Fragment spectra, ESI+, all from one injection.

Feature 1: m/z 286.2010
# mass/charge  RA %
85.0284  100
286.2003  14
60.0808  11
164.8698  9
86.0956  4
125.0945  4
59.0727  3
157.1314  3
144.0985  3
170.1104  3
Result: The ion is C15H28NO4+. Class: Fatty Acyls. Confidence 1.00.
Peak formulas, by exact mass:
  m/z 60.0808 C3H10N+
  m/z 85.0284 C4H5O2+
  m/z 86.0956 C5H12N+
  m/z 286.2003 C15H28NO4+ (precursor)

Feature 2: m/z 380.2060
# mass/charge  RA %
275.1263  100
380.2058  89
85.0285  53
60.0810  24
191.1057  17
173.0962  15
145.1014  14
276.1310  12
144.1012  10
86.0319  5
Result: Ion C20H30NO6+, likely [M+H]+ of C20H29NO6; structure open. Class: Fatty Acyls. Confidence 0.95.
Peak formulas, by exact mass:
  m/z 60.0810 C3H10N+
  m/z 85.0285 C4H5O2+
  m/z 144.1012 C7H14NO2+
  m/z 145.1014 C11H13+
  m/z 173.0962 C12H13O+
  m/z 191.1057 C12H15O2+
  m/z 275.1263 C16H19O4+
  m/z 380.2058 C20H30NO6+ (precursor)
Candidates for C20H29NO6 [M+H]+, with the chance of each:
  0.12 CC(Cc1ccc(C(C)C(=O)O)cc1)C(=O)OC(CC(=O)[O-])C[N+](C)(C)C (in silico)
  0.06 CC(Cc1ccc(C(C)C(=O)OC(CC(=O)[O-])C[N+](C)(C)C)cc1)C(=O)O (in silico)
  0.82 other

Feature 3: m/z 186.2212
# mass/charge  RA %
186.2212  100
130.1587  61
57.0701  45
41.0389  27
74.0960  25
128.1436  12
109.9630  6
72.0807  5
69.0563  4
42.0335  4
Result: The ion is C12H28N+. Confidence 1.00.
Peak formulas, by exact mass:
  m/z 41.0389 C3H5+
  m/z 57.0701 C4H9+
  m/z 72.0807 C4H10N+
  m/z 74.0960 C4H12N+
  m/z 128.1436 C8H18N+ loss of C4H10
  m/z 130.1587 C8H20N+ loss of C4H8
  m/z 186.2212 C12H28N+ (precursor)

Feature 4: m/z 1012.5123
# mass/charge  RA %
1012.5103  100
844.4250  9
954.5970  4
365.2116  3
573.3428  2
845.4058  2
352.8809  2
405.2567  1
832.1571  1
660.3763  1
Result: Unknown.

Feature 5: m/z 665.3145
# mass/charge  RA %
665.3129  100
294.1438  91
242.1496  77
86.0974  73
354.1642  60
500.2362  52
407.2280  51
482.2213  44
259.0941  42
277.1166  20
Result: Ion C30H45N6O11+, likely [M+H]+ of C30H44N6O11; structure open. Class: Carboxylic acids and derivatives. Confidence 0.96.
Peak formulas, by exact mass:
  m/z 242.1496 C11H20N3O3+
  m/z 294.1438 C14H20N3O4+
  m/z 354.1642 C16H24N3O6+
  m/z 665.3129 C30H45N6O11+ (precursor)
Candidates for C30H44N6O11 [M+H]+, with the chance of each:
  0.22 CC(C)CC(NC(=O)C(CCC(=O)O)NC(=O)C(N)CCC(=O)O)C(=O)NC(CCC(N)=O)C(=O)NC(Cc1ccccc1)C(=O)O (in silico)
  0.78 other

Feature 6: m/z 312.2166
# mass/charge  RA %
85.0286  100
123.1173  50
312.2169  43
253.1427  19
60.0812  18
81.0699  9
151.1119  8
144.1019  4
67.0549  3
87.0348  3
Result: CAR 10:2, C17H29NO4, [M+H]+; acylcarnitine by its class-specific fragments.
Peak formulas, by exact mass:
  m/z 60.0812 C3H10N+
  m/z 81.0699 C6H9+
  m/z 85.0286 C4H5O2+
  m/z 123.1173 C9H15+
  m/z 151.1119 C10H15O+
  m/z 253.1427 C14H21O4+ loss of C3H9N
  m/z 312.2169 C17H30NO4+ (precursor)

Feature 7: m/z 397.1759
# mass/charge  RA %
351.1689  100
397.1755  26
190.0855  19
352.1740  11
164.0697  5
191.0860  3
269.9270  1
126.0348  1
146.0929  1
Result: Benazeprilat, O=C(O)CN1C(=O)C(NC(CCc2ccccc2)C(=O)O)CCc2ccccc21 or a close isomer (C22H24N2O5, [M+H]+). Class: Carboxylic acids and derivatives. Confidence 0.97.
Peak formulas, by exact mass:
  m/z 164.0697 C9H10NO2+
  m/z 190.0855 C11H12NO2+
  m/z 351.1689 C21H23N2O3+ loss of CH2O2
  m/z 397.1755 C22H25N2O5+ (precursor)
Candidates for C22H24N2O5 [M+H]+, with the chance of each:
  0.97 Benazeprilat, O=C(O)CN1C(=O)C(NC(CCc2ccccc2)C(=O)O)CCc2ccccc21
  0.03 other

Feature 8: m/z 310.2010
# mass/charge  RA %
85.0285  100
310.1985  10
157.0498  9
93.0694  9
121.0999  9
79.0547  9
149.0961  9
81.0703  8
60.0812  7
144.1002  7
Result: Level 3: CAR 10:3 | C17H27NO4 | [M+H]+.
Peak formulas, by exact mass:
  m/z 60.0812 C3H10N+
  m/z 79.0547 C6H7+
  m/z 81.0703 C6H9+
  m/z 85.0285 C4H5O2+
  m/z 93.0694 C7H9+
  m/z 121.0999 C9H13+
  m/z 149.0961 C10H13O+
  m/z 157.0498 C7H9O4+
  m/z 310.1985 C17H28NO4+ (precursor)

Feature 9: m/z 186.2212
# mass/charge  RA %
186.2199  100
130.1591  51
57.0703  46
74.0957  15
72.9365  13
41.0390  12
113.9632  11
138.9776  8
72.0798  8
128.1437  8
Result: The ion is C12H28N+. Confidence 1.00.
Peak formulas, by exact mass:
  m/z 41.0390 C3H5+
  m/z 57.0703 C4H9+
  m/z 72.0798 C4H10N+
  m/z 74.0957 C4H12N+
  m/z 128.1437 C8H18N+ loss of C4H10
  m/z 130.1591 C8H20N+ loss of C4H8
  m/z 186.2199 C12H28N+ (precursor)

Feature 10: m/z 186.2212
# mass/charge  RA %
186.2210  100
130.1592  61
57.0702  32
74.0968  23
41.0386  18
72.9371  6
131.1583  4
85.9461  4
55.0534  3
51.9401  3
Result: The ion is C12H28N+. Confidence 1.00.
Peak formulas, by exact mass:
  m/z 41.0386 C3H5+
  m/z 55.0534 C4H7+
  m/z 57.0702 C4H9+
  m/z 74.0968 C4H12N+
  m/z 130.1592 C8H20N+ loss of C4H8
  m/z 186.2210 C12H28N+ (precursor)

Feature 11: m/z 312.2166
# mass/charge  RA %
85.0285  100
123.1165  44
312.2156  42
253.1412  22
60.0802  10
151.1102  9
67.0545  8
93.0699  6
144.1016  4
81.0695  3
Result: Level 3: CAR 10:2 | C17H29NO4 | [M+H]+.
Peak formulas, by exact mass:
  m/z 60.0802 C3H10N+
  m/z 67.0545 C5H7+
  m/z 85.0285 C4H5O2+
  m/z 93.0699 C7H9+
  m/z 123.1165 C9H15+
  m/z 312.2156 C17H30NO4+ (precursor)

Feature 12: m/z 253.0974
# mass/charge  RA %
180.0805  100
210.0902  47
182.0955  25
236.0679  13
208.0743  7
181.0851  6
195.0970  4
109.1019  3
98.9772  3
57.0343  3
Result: Carbamazepine-10,11-epoxide, C15H12N2O2, [M+H]+, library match (level 2). SMILES NC(=O)N1c2ccccc2C2OC2c2ccccc21 The isomer 2-Hydroxycarbamazepine (NC(=O)N1c2ccccc2C=Cc2cc(O)ccc21) fits about as well. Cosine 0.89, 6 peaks.
Peak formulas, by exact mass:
  m/z 180.0805 C13H10N+ loss of C2H3NO2
  m/z 182.0955 C13H12N+ loss of C2HNO2
  m/z 208.0743 C14H10NO+ loss of CH3NO
  m/z 210.0902 C14H12NO+ loss of HNCO

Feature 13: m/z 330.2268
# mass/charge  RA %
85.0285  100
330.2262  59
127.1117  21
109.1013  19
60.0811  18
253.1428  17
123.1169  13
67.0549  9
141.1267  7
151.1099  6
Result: [M+H]+ of CAR 10:1;O, C17H31NO5 (rule-based lipid annotation).
Peak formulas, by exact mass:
  m/z 60.0811 C3H10N+
  m/z 67.0549 C5H7+
  m/z 85.0285 C4H5O2+
  m/z 109.1013 C8H13+
  m/z 123.1169 C9H15+
  m/z 127.1117 C8H15O+
  m/z 141.1267 C9H17O+
  m/z 253.1428 C14H21O4+ loss of C3H11NO
  m/z 330.2262 C17H32NO5+ (precursor)

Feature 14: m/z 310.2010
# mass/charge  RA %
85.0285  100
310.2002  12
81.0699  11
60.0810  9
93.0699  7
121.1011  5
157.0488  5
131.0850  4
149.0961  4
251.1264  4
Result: Lipid: CAR 10:3 (C17H27NO4, [M+H]+).
Peak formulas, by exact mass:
  m/z 60.0810 C3H10N+
  m/z 81.0699 C6H9+
  m/z 85.0285 C4H5O2+
  m/z 93.0699 C7H9+
  m/z 121.1011 C9H13+
  m/z 131.0850 C10H11+
  m/z 149.0961 C10H13O+
  m/z 157.0488 C7H9O4+
  m/z 310.2002 C17H28NO4+ (precursor)

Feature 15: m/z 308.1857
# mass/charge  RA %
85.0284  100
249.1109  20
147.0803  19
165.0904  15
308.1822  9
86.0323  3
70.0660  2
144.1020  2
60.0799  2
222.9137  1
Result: The ion is C17H26NO4+. Confidence 1.00.
Peak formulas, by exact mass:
  m/z 85.0284 C4H5O2+
  m/z 147.0803 C10H11O+
  m/z 165.0904 C10H13O2+
  m/z 249.1109 C14H17O4+ loss of C3H9N
  m/z 308.1822 C17H26NO4+ (precursor)

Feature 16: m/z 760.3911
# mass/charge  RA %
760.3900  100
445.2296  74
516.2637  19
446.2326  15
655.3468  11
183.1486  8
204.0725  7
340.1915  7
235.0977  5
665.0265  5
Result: Unknown.

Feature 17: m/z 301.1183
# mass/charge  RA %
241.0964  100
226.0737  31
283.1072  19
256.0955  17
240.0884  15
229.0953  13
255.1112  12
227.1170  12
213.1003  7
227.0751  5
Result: Ion C16H17N2O4+, likely [M+H]+ of C16H16N2O4; structure open. Confidence 0.89.
Peak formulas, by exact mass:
  m/z 226.0737 C13H10N2O2+•
  m/z 227.1170 C14H15N2O+ loss of C2H2O3
  m/z 240.0884 C14H12N2O2+•
  m/z 241.0964 C14H13N2O2+ loss of C2H4O2
  m/z 255.1112 C15H15N2O2+ loss of CH2O2
  m/z 256.0955 C15H14NO3+ loss of CH3NO
  m/z 283.1072 C16H15N2O3+ loss of H2O
Candidates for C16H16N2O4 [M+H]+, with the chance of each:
  0.16 C=CC1=C(C)C(=CC2=NC(=O)C(CCC(=O)O)=C2C)NC1=O
  0.84 other

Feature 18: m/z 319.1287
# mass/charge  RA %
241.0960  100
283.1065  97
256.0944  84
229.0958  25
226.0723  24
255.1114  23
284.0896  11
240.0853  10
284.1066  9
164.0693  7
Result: Ion C16H19N2O5+, likely [M+H]+ of C16H18N2O5; structure open. Confidence 0.96.
Peak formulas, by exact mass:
  m/z 164.0693 C9H10NO2+
  m/z 226.0723 C13H10N2O2+•
  m/z 229.0958 C13H13N2O2+ loss of C3H6O3
  m/z 240.0853 C11H14NO5+ loss of C5H5N
  m/z 241.0960 C14H13N2O2+ loss of C2H6O3
  m/z 255.1114 C15H15N2O2+ loss of CH2O2 + H2O
  m/z 283.1065 C16H15N2O3+ loss of 2 H2O
Candidates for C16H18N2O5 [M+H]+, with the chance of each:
  0.19 C=CC1=C(C)C(=O)NC1(O)C=C1NC(=O)C(CCC(=O)O)=C1C
  0.08 C=CC1=C(C)C(=O)NC1=CC1(O)NC(=O)C(CCC(=O)O)=C1C
  0.06 C=CC1=C(C)C(O)(C=C2NC(=O)C(CCC(=O)O)=C2C)NC1=O
  0.67 other

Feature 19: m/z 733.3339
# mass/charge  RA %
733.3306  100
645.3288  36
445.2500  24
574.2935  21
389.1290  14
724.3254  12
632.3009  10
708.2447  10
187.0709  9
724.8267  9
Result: No confident match or formula.

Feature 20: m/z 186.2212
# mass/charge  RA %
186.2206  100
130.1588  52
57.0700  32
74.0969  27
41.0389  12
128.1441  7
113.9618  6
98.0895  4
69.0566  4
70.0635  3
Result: The ion is C12H28N+. Confidence 1.00.
Peak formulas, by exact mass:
  m/z 41.0389 C3H5+
  m/z 57.0700 C4H9+
  m/z 74.0969 C4H12N+
  m/z 130.1588 C8H20N+ loss of C4H8
  m/z 186.2206 C12H28N+ (precursor)

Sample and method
Source: Homo sapiens
Mass spectrometer: 6545 Q-TOF LC/MS
Study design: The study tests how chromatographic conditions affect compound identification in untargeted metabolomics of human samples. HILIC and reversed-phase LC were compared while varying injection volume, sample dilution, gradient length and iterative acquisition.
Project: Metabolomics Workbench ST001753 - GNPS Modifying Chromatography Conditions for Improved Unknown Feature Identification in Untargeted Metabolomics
